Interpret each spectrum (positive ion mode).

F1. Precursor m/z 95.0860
53.039  0.094 = C4H5+, 55.055  0.262 = C4H7+, 62.991  0.025, 65.039  0.107 = C5H5+, 67.055  1.000 = C5H7+, 70.923  0.051, 79.011  0.021, 93.070  0.225, 95.086  0.881 = precursor
Which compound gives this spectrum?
Composition C7H11+; not identified further. Estimated probability 1.00. Observed at 0.0 min.

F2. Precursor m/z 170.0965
65.039  0.011 = C5H5+, 72.045  0.012, 92.050  0.258 = C6H6N+ (piece *Nc1ccccc1), 93.058  0.267 = C6H7N+•, 153.070  0.013 = C12H9+, 155.073  0.010, 170.096  1.000 = precursor
Identity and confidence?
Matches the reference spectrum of Diphenylamine. Formula C12H11N, ion [M+H]+, structure c1ccc(Nc2ccccc2)cc1. (Benzenoids / Benzene and substituted derivatives). Observed at 0.0 min.

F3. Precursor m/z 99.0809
53.039  0.309 = C4H5+, 55.055  0.335 = C4H7+, 57.034  0.240 = C3H5O+, 57.045  0.046, 71.050  0.688 = C4H7O+, 73.044  0.053, 79.055  0.617, 81.034  0.083, 81.070  1.000 = C6H9+, 99.081  0.329 = precursor
Identity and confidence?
Ion C6H11O+, likely [M+H]+ of C6H10O; structure open. Estimated probability 0.76. Observed at 0.1 min.
Chance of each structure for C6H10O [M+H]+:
  Cyclohexanone, O=C1CCCCC1 (0.24)
  3-methylcyclopentanone, CC1CCC(=O)C1 (0.08)
  4-hexen-3-one, CC=CC(=O)CC (0.07)
  none of these (0.61)

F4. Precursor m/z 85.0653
55.055  0.084 = C4H7+, 57.034  0.448 = C3H5O+, 57.070  0.529 = C4H9+, 65.039  0.142, 67.055  1.000 = C5H7+, 68.025  0.121, 85.065  0.855 = precursor
Best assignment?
Ion C5H9O+, likely [M+H]+ of C5H8O; structure open. Estimated probability 0.79. Observed at 0.1 min.
Chance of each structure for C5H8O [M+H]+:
  2-Pentenal, CCC=CC=O (0.32)
  2-methylbicyclo[1.1.0]butan-1-ol, CC1C2CC12O (0.08)
  Ethyl vinyl ketone, C=CC(=O)CC (0.07)
  pent-3-en-2-one, CC=CC(C)=O (0.06)
  3-Methyl-2-butenal, CC(C)=CC=O (0.06)
  none of these (0.41)

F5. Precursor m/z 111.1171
55.019  0.198, 55.055  0.904 = C4H7+, 65.039  0.112, 67.055  0.183 = C5H7+, 68.092  0.042, 69.034  0.074, 69.071  1.000 = C5H9+, 70.960  0.047, 81.070  0.051 = C6H9+, 83.050  0.621, 91.055  0.089, 93.034  0.215, 93.070  0.284
What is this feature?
Composition C8H15+; not identified further. Estimated probability 0.97. Observed at 0.1 min.

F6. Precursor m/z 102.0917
56.050  0.159 = C3H6N+, 56.058  0.057, 57.071  0.320 = C4H9+, 58.066  0.043 = C3H8N+, 60.045  0.273 = C2H6NO+, 74.061  0.167 = C3H8NO+, 84.045  0.072, 84.081  0.044 = C5H10N+, 85.029  0.059, 85.065  0.048 = C5H9O+, 87.068  0.203, 102.092  1.000 = precursor
Annotation?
Composition C5H12NO+; not identified further. Estimated probability 1.00. Observed at 0.1 min.

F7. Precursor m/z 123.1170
53.039  0.054 = C4H5+, 55.019  0.028, 67.055  0.261 = C5H7+, 79.055  0.421 = C6H7+, 81.070  1.000 = C6H9+, 82.030  0.025, 82.053  0.727, 95.049  0.857, 95.086  0.210 = C7H11+, 96.045  0.044, 105.034  0.040, 105.045  0.029, 123.117  0.235 = precursor
Annotation?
Composition C9H15+; not identified further. Estimated probability 0.98. Observed at 0.1 min.

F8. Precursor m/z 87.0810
59.050  0.335 = C3H7O+, 69.034  0.602, 69.070  1.000 = C5H9+, 87.081  0.098 = precursor
What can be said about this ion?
Ion C5H11O+, likely [M+H]+ of C5H10O; structure open. Class: Organooxygen compounds. Estimated probability 0.94. Observed at 0.1 min.
Chance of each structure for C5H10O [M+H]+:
  2-methyl-3-buten-2-ol, C=CC(C)(C)O (0.36)
  Cyclopentanol, OC1CCCC1 (0.08)
  2-Pentanone, CCCC(C)=O (0.03)
  Isovaleraldehyde, CC(C)CC=O (0.03)
  2-methylbutanal, CCC(C)C=O (0.03)
  none of these (0.47)

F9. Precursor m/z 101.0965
53.039  0.021, 55.019  0.029, 55.055  1.000 = C4H7+, 59.050  0.306 = C3H7O+, 60.081  0.052, 73.029  0.019, 77.095  0.015, 83.024  0.076, 83.050  0.369, 83.086  0.024
What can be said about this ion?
Ion C6H13O+, likely [M+H]+ of C6H12O; structure open. Estimated probability 0.99. Observed at 0.1 min.
Chance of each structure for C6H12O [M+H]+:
  3-Hexen-1-ol, CCC=CCCO (0.27)
  1-hexen-3-ol, C=CC(O)CCC (0.07)
  Methyl isobutyl ketone, CC(=O)CC(C)C (0.06)
  3-Methyl-1-penten-3-ol, C=CC(C)(O)CC (0.05)
  none of these (0.55)

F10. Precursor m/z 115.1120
55.019  0.038, 55.055  0.306 = C4H7+, 57.034  0.032, 59.050  0.100 = C3H7O+, 67.055  0.026, 69.034  0.132, 69.070  1.000 = C5H9+, 70.066  0.056, 71.050  0.027, 73.029  0.050, 73.041  0.025, 73.065  0.244 = C4H9O+, 79.055  0.037, 80.058  0.025, 87.045  0.041, 87.056  0.036, 97.029  0.023, 97.065  0.274
Which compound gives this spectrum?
Ion C7H15O+, likely [M+H]+ of C7H14O; structure open. Class: Organooxygen compounds. Estimated probability 0.93. Observed at 0.1 min.

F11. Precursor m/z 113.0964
55.019  0.016, 57.034  0.069 = C3H5O+, 65.039  0.028, 67.018  0.021, 67.030  0.019, 67.055  0.338 = C5H7+, 68.050  0.025, 69.034  1.000 = C4H5O+, 69.070  0.026, 70.029  0.207, 71.050  0.101 = C4H7O+, 85.029  0.021, 85.065  0.025, 85.077  0.018, 95.050  0.159, 95.086  0.146 = C7H11+, 96.008  0.110, 113.096  0.023 = precursor
Best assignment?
Ion C7H13O+, likely [M+H]+ of C7H12O; structure open. Estimated probability 0.98. Observed at 0.2 min.
Chance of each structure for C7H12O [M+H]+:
  4-Heptenal, CCC=CCCC=O (0.26)
  1,6-Heptadien-4-ol, C=CCC(O)CC=C (0.04)
  none of these (0.70)

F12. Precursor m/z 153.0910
55.055  0.362 = C4H7+, 67.055  0.343 = C5H7+, 69.070  0.599 = C5H9+, 79.055  0.677 = C6H7+, 83.050  0.285 = C5H7O+, 93.070  0.444 = C7H9+, 95.049  0.142 = C6H7O+, 95.086  0.397 = C7H11+, 97.065  0.602 = C6H9O+, 107.086  0.952 = C8H11+, 109.101  0.430 = C8H13+, 111.044  0.218 = C6H7O2+, 111.081  0.393 = C7H11O+, 121.028  0.221, 125.096  0.413 = C8H13O+, 135.080  0.403 = C9H11O+, 135.117  0.370, 153.091  1.000 = precursor
Identity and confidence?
Ion C9H13O2+, likely [M+H]+ of C9H12O2; structure open. Estimated probability 0.77. Observed at 0.2 min.
Chance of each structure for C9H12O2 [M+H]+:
  2-Propenyl 2,4-hexadienoate, C=CCOC(=O)C=CC=CC (0.07)
  [(2Z,4Z)-hepta-2,4,6-trienyl] acetate, C=CC=CC=CCOC(C)=O (0.04)
  none of these (0.89)

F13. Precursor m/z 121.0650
65.039  0.131 = C5H5+, 65.941  0.059, 79.055  0.457 = C6H7+, 91.055  0.294 = C7H7+, 93.070  1.000 = C7H9+, 95.050  0.290 = C6H7O+, 103.054  0.849 = C8H7+, 105.070  0.106, 108.059  0.062, 121.065  0.360 = precursor
What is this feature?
Composition C8H9O+; not identified further. Class: Benzene and substituted derivatives. Estimated probability 1.00. Observed at 0.2 min.

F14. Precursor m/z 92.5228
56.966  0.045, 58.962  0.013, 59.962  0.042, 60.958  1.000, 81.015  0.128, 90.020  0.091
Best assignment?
No annotation. Observed at 0.3 min.

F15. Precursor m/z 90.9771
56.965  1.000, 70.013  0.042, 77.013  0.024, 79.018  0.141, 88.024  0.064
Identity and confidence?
No annotation. Observed at 0.4 min.

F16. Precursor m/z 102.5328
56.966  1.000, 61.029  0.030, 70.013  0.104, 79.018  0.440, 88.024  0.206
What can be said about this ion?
Not annotated. Observed at 1.2 min.

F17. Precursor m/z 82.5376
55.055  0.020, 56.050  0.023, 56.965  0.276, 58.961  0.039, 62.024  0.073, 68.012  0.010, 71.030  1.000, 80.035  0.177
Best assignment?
No confident match or formula. Observed at 2.2 min.

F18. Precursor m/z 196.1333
56.965  0.069, 60.045  0.074 = C2H6NO+, 69.071  0.029, 81.070  0.029, 84.960  0.054, 109.065  0.604 = C7H9O+, 109.101  0.169 = C8H13+, 113.964  0.078, 131.950  0.027, 136.112  0.124 = C9H14N+, 137.096  0.513 = C9H13O+, 149.961  0.059, 154.122  1.000 = C9H16NO+, 154.941  0.027, 161.958  0.064, 172.953  0.102, 172.977  0.027, 196.135  0.119 = precursor
Annotation?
Composition C11H18NO2+; not identified further. Estimated probability 1.00. Observed at 2.3 min.

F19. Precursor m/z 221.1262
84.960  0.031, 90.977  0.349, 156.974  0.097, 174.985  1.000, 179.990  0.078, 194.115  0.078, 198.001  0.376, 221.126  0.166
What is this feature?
Unknown. Observed at 2.5 min.

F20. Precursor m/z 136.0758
60.983  0.046, 84.902  0.039, 91.055  1.000 = C7H7+, 108.056  0.038, 118.065  0.184 = C8H8N+, 136.075  0.182 = precursor
Which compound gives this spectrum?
Composition C8H10NO+; not identified further. Estimated probability 1.00. Observed at 2.5 min.

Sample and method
Mass spectrometer: Q Exactive Plus
Extract: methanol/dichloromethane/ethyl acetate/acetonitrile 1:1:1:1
Setting: city: Binger
State: OK
Material: backyard soil
Method: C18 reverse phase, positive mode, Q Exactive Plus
Project: Universtiy of Oklahoma USA soils 2019
